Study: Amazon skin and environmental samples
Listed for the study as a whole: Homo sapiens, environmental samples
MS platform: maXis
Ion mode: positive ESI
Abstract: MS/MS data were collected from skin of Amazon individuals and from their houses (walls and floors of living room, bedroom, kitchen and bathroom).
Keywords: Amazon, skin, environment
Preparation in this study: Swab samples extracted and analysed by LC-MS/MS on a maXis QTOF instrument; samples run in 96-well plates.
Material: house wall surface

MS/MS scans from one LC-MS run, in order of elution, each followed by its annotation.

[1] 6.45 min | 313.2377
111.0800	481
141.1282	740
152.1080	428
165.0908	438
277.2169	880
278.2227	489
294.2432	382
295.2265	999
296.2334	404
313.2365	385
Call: The ion is C18H33O4+.
Fragment ions: 111.0800 C7H11O+; 141.1282 C9H17O+; 165.0908 C10H13O2+; 277.2169 C18H29O2+ (loss of 2 H2O); 278.2227 C18H30O2+•; 295.2265 C18H31O3+ (loss of H2O); 313.2365 precursor

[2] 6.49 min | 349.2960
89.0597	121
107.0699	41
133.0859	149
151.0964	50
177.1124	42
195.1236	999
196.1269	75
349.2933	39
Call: C19H41O5+; most likely C19H40O5 as [M+H]+. No structure assigned. Class: Organooxygen compounds.
Chance of each structure for C19H40O5 [M+H]+: 2-[2-[2-(2-undecoxyethoxy)ethoxy]ethoxy]ethanol, CCCCCCCCCCCOCCOCCOCCOCCO: 0.07; 2-[2-[2-(2-undecan-2-yloxyethoxy)ethoxy]ethoxy]ethanol, CCCCCCCCCC(C)OCCOCCOCCOCCO: 0.06; none of these: 0.87
Fragment ions: 107.0699 C4H11O3+; 151.0964 C6H15O4+; 195.1236 C8H19O5+; 349.2933 precursor

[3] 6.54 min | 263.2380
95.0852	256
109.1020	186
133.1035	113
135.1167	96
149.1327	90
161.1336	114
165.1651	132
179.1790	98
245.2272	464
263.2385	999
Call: The ion is C18H31O+. Class: Fatty Acyls.
Fragment ions: 95.0852 C7H11+; 109.1020 C8H13+; 135.1167 C10H15+; 149.1327 C11H17+; 179.1790 C13H23+ (loss of C5H8O); 245.2272 C18H29+ (loss of H2O); 263.2385 precursor

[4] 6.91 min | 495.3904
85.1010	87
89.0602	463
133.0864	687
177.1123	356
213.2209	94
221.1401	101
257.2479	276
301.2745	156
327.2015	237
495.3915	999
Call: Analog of Laureth-5 (CCCCCCCCCCCCOCCOCCOCCOCCOCCO); mass difference +88.0524, +C4H8O2. (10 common, 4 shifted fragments) Formula C26H54O8, [M+H]+. Treat the relationship as a lead only.
Fragment ions: 85.1010 C6H13+; 89.0602 C4H9O2+; 133.0864 C6H13O3+; 177.1123 C8H17O4+; 257.2479 C16H33O2+; 327.2015 C14H31O8+; 495.3915 precursor

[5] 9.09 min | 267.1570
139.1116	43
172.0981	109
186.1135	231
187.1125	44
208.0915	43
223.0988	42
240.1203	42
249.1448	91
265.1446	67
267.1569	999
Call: Not annotated.

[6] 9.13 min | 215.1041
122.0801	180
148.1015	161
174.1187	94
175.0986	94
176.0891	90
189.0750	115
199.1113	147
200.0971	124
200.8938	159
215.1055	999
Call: Not annotated.

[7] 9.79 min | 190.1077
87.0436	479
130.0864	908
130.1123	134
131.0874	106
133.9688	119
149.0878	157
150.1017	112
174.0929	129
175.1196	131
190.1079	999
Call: The ion is C8H16NO4+.
Fragment ions: 87.0436 C4H7O2+; 130.0864 C6H12NO2+ (loss of C2H4O2); 190.1079 precursor
